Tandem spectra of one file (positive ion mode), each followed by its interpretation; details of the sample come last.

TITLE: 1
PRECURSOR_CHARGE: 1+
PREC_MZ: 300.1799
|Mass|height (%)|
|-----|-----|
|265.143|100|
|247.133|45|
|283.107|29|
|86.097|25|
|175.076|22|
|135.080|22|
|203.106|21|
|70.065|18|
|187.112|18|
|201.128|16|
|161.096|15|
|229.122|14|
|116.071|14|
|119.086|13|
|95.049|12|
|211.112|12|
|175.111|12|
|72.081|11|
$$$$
Ion formula C15H26NO5+; adduct and structure open. Confidence 1.00. It comes off at 2.4 min.
Peaks:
- m/z 265.143 C15H21O4+ loss of H2O + NH3
- m/z 247.133 C15H19O3+ loss of 2 H2O + NH3
- m/z 229.122 C15H17O2+ loss of H9NO3
- m/z 211.112 C15H15O+ loss of H11NO4
- m/z 203.106 C13H15O2+ loss of C2H11NO3
- m/z 201.128 C14H17O+ loss of CH9NO4
- m/z 187.112 C13H15O+ loss of C2H11NO4
- m/z 175.111 C12H15O+ loss of C3H11NO4
- m/z 161.096 C11H13O+ loss of C4H13NO4
- m/z 135.080 C9H11O+ loss of C6H15NO4
- m/z 119.086 C9H11+ loss of C6H15NO5
- m/z 95.049 C6H7O+

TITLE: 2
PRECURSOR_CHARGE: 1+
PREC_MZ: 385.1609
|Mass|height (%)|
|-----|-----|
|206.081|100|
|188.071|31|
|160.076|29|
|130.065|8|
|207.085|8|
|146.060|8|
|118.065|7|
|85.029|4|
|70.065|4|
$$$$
Likely formula C17H21NO8 ([M+NH4]+, ion C17H25N2O8+). Class: Indoles and derivatives. Confidence 0.99. It comes off at 2.5 min.
Peaks:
- m/z 206.081 C11H12NO3+ loss of C6H13NO5
- m/z 188.071 C11H10NO2+ loss of C6H15NO6
- m/z 160.076 C10H10NO+
- m/z 146.060 C9H8NO+
- m/z 130.065 C9H8N+
- m/z 118.065 C8H8N+
Possible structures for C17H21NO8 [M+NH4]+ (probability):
- O=C(O)C(Cc1c[nH]c2ccccc12)OC1OC(CO)C(O)C(O)C1O (in silico), p=0.12
- not listed, p=0.88

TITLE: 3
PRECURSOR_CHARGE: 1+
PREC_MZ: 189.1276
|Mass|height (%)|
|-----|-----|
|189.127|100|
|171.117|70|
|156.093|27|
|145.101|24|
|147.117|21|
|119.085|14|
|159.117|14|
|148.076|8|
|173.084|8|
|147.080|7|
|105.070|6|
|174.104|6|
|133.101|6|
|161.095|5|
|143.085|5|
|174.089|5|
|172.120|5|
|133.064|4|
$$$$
Ion formula C13H17O+; adduct and structure open. Confidence 1.00. It comes off at 2.4 min.
Peaks:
- m/z 189.127 precursor
- m/z 171.117 C13H15+ loss of H2O
- m/z 161.095 C11H13O+ loss of C2H4
- m/z 159.117 C12H15+ loss of CH2O
- m/z 156.093 C12H12+•
- m/z 147.117 C11H15+ loss of C2H2O
- m/z 147.080 C10H11O+ loss of C3H6
- m/z 145.101 C11H13+ loss of C2H4O
- m/z 143.085 C11H11+ loss of C2H6O
- m/z 133.101 C10H13+ loss of C3H4O
- m/z 133.064 C9H9O+ loss of C4H8
- m/z 119.085 C9H11+ loss of C4H6O
- m/z 105.070 C8H9+ loss of C5H8O

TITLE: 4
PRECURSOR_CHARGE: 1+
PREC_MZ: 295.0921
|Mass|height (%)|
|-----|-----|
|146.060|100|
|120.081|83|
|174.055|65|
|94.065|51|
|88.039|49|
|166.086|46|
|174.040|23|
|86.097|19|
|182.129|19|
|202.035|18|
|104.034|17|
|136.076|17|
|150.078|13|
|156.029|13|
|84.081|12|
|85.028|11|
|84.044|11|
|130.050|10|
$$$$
Likely formula C13H14N2O6 ([M+H]+, ion C13H15N2O6+). Confidence 0.98. It comes off at 2.3 min.
Peaks:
- m/z 202.035 C7H8NO6+ loss of C6H7N
- m/z 174.055 C10H8NO2+ loss of C3H7NO4
- m/z 174.040 C6H8NO5+ loss of C7H7NO
- m/z 166.086 C9H12NO2+ loss of C4H3NO4
- m/z 156.029 C6H6NO4+ loss of C7H9NO2
- m/z 150.078 C8H10N2O+•
- m/z 146.060 C9H8NO+ loss of C4H7NO5
- m/z 136.076 C8H10NO+ loss of C5H5NO5
- m/z 130.050 C5H8NO3+ loss of C8H7NO3
- m/z 120.081 C8H10N+ loss of C5H5NO6
- m/z 104.034 C3H6NO3+ loss of C10H9NO3
- m/z 94.065 C6H8N+
- m/z 88.039 C3H6NO2+
- m/z 85.028 C4H5O2+
- m/z 84.081 C5H10N+
- m/z 84.044 C4H6NO+
Possible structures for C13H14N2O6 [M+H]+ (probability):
- Nc1ccccc1C(=O)CC(NC(=O)CC(=O)O)C(=O)O (in silico), p=0.15
- not listed, p=0.85

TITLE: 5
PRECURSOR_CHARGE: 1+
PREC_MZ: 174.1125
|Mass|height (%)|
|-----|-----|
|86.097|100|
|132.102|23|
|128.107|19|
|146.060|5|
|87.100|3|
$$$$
N-acetyl-l-leucine, C8H15NO3, [M+H]+, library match (level 2). SMILES CC(=O)NC(CC(C)C)C(=O)O Isomers are not excluded. Compound class: Carboxylic acids and derivatives. It comes off at 2.3 min.
Peaks:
- m/z 132.102 C6H14NO2+ loss of C2H2O
- m/z 128.107 C7H14NO+ loss of CH2O2
- m/z 86.097 C5H12N+ loss of C3H4O3

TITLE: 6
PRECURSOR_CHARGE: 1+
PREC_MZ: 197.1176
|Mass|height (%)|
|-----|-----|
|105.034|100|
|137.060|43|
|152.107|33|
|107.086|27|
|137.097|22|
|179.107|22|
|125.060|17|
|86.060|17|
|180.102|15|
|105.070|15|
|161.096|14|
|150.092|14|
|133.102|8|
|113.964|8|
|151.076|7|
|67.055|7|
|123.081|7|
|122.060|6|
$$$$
Ion formula C11H17O3+; adduct and structure open. Confidence 0.98. It comes off at 2.6 min.
Peaks:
- m/z 179.107 C11H15O2+ loss of H2O
- m/z 161.096 C11H13O+ loss of 2 H2O
- m/z 151.076 C9H11O2+ loss of C2H6O
- m/z 137.097 C9H13O+ loss of C2H4O2
- m/z 137.060 C8H9O2+ loss of C3H8O
- m/z 133.102 C10H13+ loss of CH2O2 + H2O
- m/z 125.060 C7H9O2+ loss of C4H8O
- m/z 123.081 C8H11O+ loss of C3H6O2
- m/z 107.086 C8H11+ loss of C3H6O3
- m/z 105.070 C8H9+ loss of C3H8O3
- m/z 105.034 C7H5O+ loss of C4H12O2
- m/z 67.055 C5H7+ loss of C6H10O3
Possible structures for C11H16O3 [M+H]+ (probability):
- Loliolide, CC1(C)CC(O)CC2(C)OC(=O)C=C12, p=0.26
- Pregaliellalactone F, CCCC1=CC(CC(=O)CC)OC1=O, p=0.04
- not listed, p=0.70

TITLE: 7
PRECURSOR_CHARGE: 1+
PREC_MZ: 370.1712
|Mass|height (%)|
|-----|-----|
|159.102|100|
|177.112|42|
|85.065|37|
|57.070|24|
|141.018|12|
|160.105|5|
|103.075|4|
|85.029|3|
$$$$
Likely formula C14H24O10 ([M+NH4]+, ion C14H28NO10+). Confidence 0.99. It comes off at 2.2 min.
Peaks:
- m/z 177.112 C8H17O4+ loss of C6H11NO6
- m/z 159.102 C8H15O3+
- m/z 141.018 C6H5O4+
- m/z 103.075 C5H11O2+
- m/z 85.065 C5H9O+
- m/z 57.070 C4H9+

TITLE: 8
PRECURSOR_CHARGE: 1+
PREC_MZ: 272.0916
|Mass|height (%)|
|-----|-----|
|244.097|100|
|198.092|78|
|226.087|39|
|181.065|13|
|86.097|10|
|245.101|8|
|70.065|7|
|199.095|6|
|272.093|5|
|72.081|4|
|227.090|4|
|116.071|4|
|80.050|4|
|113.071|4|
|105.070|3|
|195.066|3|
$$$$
Ion formula C15H14NO4+; adduct and structure open. Class: Carboxylic acids and derivatives. Confidence 0.99. It comes off at 2.6 min.
Peaks:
- m/z 272.093 precursor
- m/z 244.097 C14H14NO3+ loss of CO
- m/z 226.087 C14H12NO2+ loss of CH2O2
- m/z 198.092 C13H12NO+ loss of C2H2O3
- m/z 181.065 C13H9O+ loss of C2H5NO3
- m/z 70.065 C4H8N+
Possible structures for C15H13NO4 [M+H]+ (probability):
- O=Cc1ccc2n1C(Cc1ccc(O)cc1)C(=O)OC2, p=0.12
- not listed, p=0.88

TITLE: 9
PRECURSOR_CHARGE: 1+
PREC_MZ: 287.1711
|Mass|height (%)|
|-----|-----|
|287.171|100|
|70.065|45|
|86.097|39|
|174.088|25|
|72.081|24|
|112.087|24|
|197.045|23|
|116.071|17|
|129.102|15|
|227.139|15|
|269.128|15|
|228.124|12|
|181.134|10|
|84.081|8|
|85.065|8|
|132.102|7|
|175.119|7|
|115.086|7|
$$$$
Likely formula C12H22N4O4 ([M+H]+, ion C12H23N4O4+). Class: Carboxylic acids and derivatives. Confidence 0.95. It comes off at 2.3 min.
Peaks:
- m/z 287.171 precursor
- m/z 228.124 C11H18NO4+ loss of CH5N3
- m/z 227.139 C11H19N2O3+ loss of CH4N2O
- m/z 181.134 C10H17N2O+ loss of C2H6N2O3
- m/z 175.119 C6H15N4O2+ loss of C6H8O2
- m/z 174.088 C6H12N3O3+ loss of C6H11NO
- m/z 132.102 C6H14NO2+ loss of C6H9N3O2
- m/z 129.102 C6H13N2O+ loss of C6H10N2O3
- m/z 116.071 C5H10NO2+ loss of C7H13N3O2
- m/z 115.086 C5H11N2O+ loss of C7H12N2O3
- m/z 112.087 C5H10N3+ loss of C7H13NO4
- m/z 86.097 C5H12N+
- m/z 85.065 C5H9O+
- m/z 84.081 C5H10N+
- m/z 72.081 C4H10N+
- m/z 70.065 C4H8N+

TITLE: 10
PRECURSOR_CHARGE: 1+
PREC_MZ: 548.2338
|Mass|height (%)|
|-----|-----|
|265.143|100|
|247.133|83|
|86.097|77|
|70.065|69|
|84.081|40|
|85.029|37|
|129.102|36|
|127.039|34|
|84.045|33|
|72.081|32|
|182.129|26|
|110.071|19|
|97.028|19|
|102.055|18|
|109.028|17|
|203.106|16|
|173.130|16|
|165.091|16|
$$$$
Ion formula C24H38NO13+; adduct and structure open. Confidence 0.99. It comes off at 2.5 min.
Peaks:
- m/z 265.143 C15H21O4+
- m/z 247.133 C15H19O3+
- m/z 203.106 C13H15O2+
- m/z 165.091 C10H13O2+
- m/z 127.039 C6H7O3+
- m/z 109.028 C6H5O2+
- m/z 97.028 C5H5O2+
- m/z 85.029 C4H5O2+

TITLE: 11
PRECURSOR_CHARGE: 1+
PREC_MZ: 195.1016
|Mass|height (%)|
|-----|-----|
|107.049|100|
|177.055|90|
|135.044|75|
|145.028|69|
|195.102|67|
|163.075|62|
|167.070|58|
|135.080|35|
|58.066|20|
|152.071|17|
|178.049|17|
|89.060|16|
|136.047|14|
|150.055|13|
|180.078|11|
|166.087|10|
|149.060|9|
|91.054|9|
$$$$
Ion formula C11H15O3+; adduct and structure open. Confidence 1.00. It comes off at 2.3 min.
Peaks:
- m/z 195.102 precursor
- m/z 180.078 C10H12O3+•
- m/z 167.070 C9H11O3+ loss of C2H4
- m/z 163.075 C10H11O2+ loss of CH4O
- m/z 149.060 C9H9O2+ loss of C2H6O
- m/z 135.080 C9H11O+ loss of C2H4O2
- m/z 135.044 C8H7O2+ loss of C3H8O
- m/z 107.049 C7H7O+ loss of C4H8O2
- m/z 91.054 C7H7+ loss of C4H8O3
Possible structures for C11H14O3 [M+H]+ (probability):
- 2,6-Dimethoxy-4-(1-propenyl)phenol, CC=Cc1cc(OC)c(O)c(OC)c1, p=0.31
- COc1cc2c(c(OC)c1O)CCC2, p=0.04
- 2,4-dimethoxy-6-[(E)-prop-1-enyl]phenol, CC=Cc1cc(OC)cc(OC)c1O, p=0.04
- not listed, p=0.61

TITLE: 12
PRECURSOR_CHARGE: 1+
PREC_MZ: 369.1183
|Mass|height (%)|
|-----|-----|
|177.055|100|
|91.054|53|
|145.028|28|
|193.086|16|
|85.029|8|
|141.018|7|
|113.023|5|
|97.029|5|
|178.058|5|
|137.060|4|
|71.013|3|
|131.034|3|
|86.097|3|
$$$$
Likely formula C17H20O9 ([M+H]+, ion C17H21O9+). Confidence 0.98. It comes off at 2.6 min.
Peaks:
- m/z 193.086 C11H13O3+ loss of C6H8O6
- m/z 177.055 C10H9O3+ loss of C7H12O6
- m/z 145.028 C9H5O2+
- m/z 141.018 C6H5O4+
- m/z 137.060 C8H9O2+
- m/z 113.023 C5H5O3+
- m/z 97.029 C5H5O2+
- m/z 91.054 C7H7+
- m/z 85.029 C4H5O2+
Possible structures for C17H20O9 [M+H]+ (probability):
- 3-O-Feruloylquinic acid, COc1cc(C=CC(=O)OC2CC(O)(C(=O)O)CC(O)C2O)ccc1O, p=0.05
- 4-Feruloylquinic acid, COc1cc(C=CC(=O)OC2C(O)CC(O)(C(=O)O)CC2O)ccc1O, p=0.05
- not listed, p=0.90

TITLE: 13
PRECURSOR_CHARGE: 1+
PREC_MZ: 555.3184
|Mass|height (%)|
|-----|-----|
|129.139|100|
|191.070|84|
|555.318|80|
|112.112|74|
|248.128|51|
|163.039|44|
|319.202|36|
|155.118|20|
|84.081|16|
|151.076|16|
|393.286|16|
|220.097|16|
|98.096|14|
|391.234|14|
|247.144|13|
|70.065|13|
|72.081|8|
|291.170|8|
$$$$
Likely formula C30H42N4O6 ([M+H]+, ion C30H43N4O6+). Confidence 0.95. It comes off at 2.5 min.
Peaks:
- m/z 555.318 precursor
- m/z 393.286 C21H37N4O3+ loss of C9H6O3
- m/z 391.234 C20H31N4O4+ loss of C10H12O2
- m/z 319.202 C18H27N2O3+
- m/z 291.170 C16H23N2O3+
- m/z 248.128 C14H18NO3+
- m/z 247.144 C14H19N2O2+
- m/z 220.097 C12H14NO3+
- m/z 191.070 C11H11O3+
- m/z 163.039 C9H7O3+
- m/z 155.118 C8H15N2O+
- m/z 151.076 C9H11O2+
- m/z 129.139 C7H17N2+
- m/z 112.112 C7H14N+
- m/z 98.096 C6H12N+
- m/z 84.081 C5H10N+
- m/z 72.081 C4H10N+
- m/z 70.065 C4H8N+

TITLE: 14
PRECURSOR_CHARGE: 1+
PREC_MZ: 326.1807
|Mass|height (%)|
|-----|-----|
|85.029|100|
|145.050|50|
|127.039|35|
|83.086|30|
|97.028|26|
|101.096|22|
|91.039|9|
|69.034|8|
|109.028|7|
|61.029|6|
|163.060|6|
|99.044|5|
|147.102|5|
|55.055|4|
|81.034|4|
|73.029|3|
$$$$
Likely formula C13H24O8 ([M+NH4]+, ion C13H28NO8+). Class: Fatty Acyls. Confidence 0.97. It comes off at 2.5 min.
Peaks:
- m/z 163.060 C6H11O5+ loss of C7H17NO3
- m/z 147.102 C7H15O3+ loss of C6H13NO5
- m/z 145.050 C6H9O4+ loss of C7H19NO4
- m/z 127.039 C6H7O3+ loss of C7H21NO5
- m/z 109.028 C6H5O2+
- m/z 101.096 C6H13O+
- m/z 99.044 C5H7O2+
- m/z 97.028 C5H5O2+
- m/z 91.039 C3H7O3+
- m/z 85.029 C4H5O2+
- m/z 83.086 C6H11+
- m/z 69.034 C4H5O+
- m/z 61.029 C2H5O2+

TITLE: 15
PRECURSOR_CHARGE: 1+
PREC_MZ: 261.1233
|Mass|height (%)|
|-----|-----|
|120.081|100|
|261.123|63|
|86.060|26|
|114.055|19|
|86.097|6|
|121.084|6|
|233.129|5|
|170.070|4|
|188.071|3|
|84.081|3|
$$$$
Formula C14H16N2O3, ion [M+H]+. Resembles cyclo(Phe-4-Hyp) (O=C1NC(Cc2ccccc2)C(=O)N2CC(O)CC12) but not peak for peak; possibly an isomer. Class: Carboxylic acids and derivatives. It comes off at 2.3 min.
Peaks:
- m/z 261.123 precursor
- m/z 233.129 C13H17N2O2+ loss of CO
- m/z 120.081 C8H10N+ loss of C6H7NO3
- m/z 114.055 C5H8NO2+ loss of C9H9NO

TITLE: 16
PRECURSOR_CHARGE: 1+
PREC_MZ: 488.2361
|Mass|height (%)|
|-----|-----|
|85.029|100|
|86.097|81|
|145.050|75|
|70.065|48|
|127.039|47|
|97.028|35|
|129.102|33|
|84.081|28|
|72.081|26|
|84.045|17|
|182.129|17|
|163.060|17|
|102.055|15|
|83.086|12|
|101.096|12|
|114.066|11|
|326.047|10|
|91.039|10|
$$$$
Ion formula C19H38NO13+; adduct and structure open. Class: Fatty Acyls. Confidence 0.99. It comes off at 2.4 min.
Peaks:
- m/z 163.060 C6H11O5+
- m/z 145.050 C6H9O4+
- m/z 127.039 C6H7O3+
- m/z 101.096 C6H13O+
- m/z 97.028 C5H5O2+
- m/z 91.039 C3H7O3+
- m/z 85.029 C4H5O2+
- m/z 83.086 C6H11+

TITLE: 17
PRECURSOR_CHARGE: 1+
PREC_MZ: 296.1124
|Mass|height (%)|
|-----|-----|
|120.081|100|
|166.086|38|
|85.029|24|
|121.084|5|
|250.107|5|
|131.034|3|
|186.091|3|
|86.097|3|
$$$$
Likely formula C14H17NO6 ([M+H]+, ion C14H18NO6+). Class: Carboxylic acids and derivatives. Confidence 0.99. It comes off at 2.5 min.
Peaks:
- m/z 250.107 C13H16NO4+ loss of CH2O2
- m/z 166.086 C9H12NO2+ loss of C5H6O4
- m/z 120.081 C8H10N+ loss of C6H8O6
- m/z 85.029 C4H5O2+
Possible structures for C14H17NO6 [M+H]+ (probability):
- O=C(CCC(O)C(=O)O)NC(Cc1ccccc1)C(=O)O (in silico), p=0.20
- 2-[[(1R)-1-carboxy-2-phenylethyl]amino]pentanedioic acid, O=C(O)CCC(NC(Cc1ccccc1)C(=O)O)C(=O)O, p=0.03
- not listed, p=0.77

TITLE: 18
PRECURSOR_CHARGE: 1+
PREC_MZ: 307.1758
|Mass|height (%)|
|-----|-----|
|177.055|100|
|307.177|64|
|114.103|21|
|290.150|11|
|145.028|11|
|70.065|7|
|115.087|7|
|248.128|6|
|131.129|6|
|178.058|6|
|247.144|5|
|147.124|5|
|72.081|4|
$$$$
C15H22N4O3, [M+H]+: Feruloyl agmatine or an isomer (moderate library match). COc1cc(C=CC(=O)NCCCCN=C(N)N)ccc1O. Belongs to Cinnamic acids and derivatives. It comes off at 2.4 min.
Peaks:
- m/z 307.177 precursor
- m/z 177.055 C10H9O3+ loss of C5H14N4
- m/z 145.028 C9H5O2+ loss of C6H18N4O
- m/z 131.129 C5H15N4+ loss of C10H8O3
- m/z 114.103 C5H12N3+ loss of C10H11NO3
- m/z 72.081 C4H10N+

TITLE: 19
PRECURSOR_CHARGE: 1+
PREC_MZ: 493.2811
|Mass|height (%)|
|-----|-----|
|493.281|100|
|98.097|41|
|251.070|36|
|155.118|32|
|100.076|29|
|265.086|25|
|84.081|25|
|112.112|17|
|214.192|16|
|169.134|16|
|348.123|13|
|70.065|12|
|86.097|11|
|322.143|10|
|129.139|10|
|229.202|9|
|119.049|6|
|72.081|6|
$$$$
Likely formula C28H36N4O4 ([M+H]+, ion C28H37N4O4+). Confidence 0.98. It comes off at 2.4 min.
Peaks:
- m/z 493.281 precursor
- m/z 348.123 C21H18NO4+ loss of C7H19N3
- m/z 322.143 C20H20NO3+ loss of C8H17N3O
- m/z 265.086 C17H13O3+
- m/z 251.070 C16H11O3+
- m/z 229.202 C11H25N4O+
- m/z 214.192 C11H24N3O+
- m/z 169.134 C9H17N2O+
- m/z 155.118 C8H15N2O+
- m/z 129.139 C7H17N2+
- m/z 119.049 C8H7O+
- m/z 112.112 C7H14N+
- m/z 100.076 C5H10NO+
- m/z 98.097 C6H12N+
- m/z 86.097 C5H12N+
- m/z 84.081 C5H10N+
- m/z 72.081 C4H10N+
- m/z 70.065 C4H8N+
Possible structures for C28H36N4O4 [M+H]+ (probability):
- O=C1C2c3cc(ccc3OC2c2ccc(O)cc2)C2CC(O)=NCCCN1CCCCNCCCN2, p=0.28
- O=C1CC2NCCCNCCCCN(CCCN1)C(=O)C=Cc1ccc(O)c(c1)Oc1ccc2cc1, p=0.17
- O=C1CC2NCCCCNCCCN(CCCN1)C(=O)C1c3cc2ccc3OC1c1ccc(O)cc1, p=0.05
- O=C1CC2NCCCNCCCCN(CCCN1)C(=O)C1c3c(cccc32)OC1c1ccc(O)cc1, p=0.04
- not listed, p=0.46

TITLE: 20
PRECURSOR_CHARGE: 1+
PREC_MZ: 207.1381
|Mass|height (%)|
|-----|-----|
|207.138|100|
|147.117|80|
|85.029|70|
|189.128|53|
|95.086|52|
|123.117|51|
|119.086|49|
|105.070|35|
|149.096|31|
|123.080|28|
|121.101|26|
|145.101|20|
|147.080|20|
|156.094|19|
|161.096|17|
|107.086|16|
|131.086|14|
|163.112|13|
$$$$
Ion formula C13H19O2+; adduct and structure open. Confidence 0.99. It comes off at 2.4 min.
Peaks:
- m/z 207.138 precursor
- m/z 189.128 C13H17O+ loss of H2O
- m/z 163.112 C11H15O+ loss of C2H4O
- m/z 161.096 C11H13O+ loss of C2H6O
- m/z 156.094 C12H12+•
- m/z 149.096 C10H13O+ loss of C3H6O
- m/z 147.117 C11H15+ loss of C2H4O2
- m/z 147.080 C10H11O+ loss of C3H8O
- m/z 145.101 C11H13+ loss of C2H6O2
- m/z 131.086 C10H11+ loss of C3H8O2
- m/z 123.117 C9H15+ loss of C4H4O2
- m/z 123.080 C8H11O+ loss of C5H8O
- m/z 121.101 C9H13+ loss of C4H6O2
- m/z 119.086 C9H11+ loss of C4H8O2
- m/z 107.086 C8H11+ loss of C5H8O2
- m/z 105.070 C8H9+ loss of C5H10O2
- m/z 95.086 C7H11+ loss of C6H8O2
- m/z 85.029 C4H5O2+ loss of C9H14
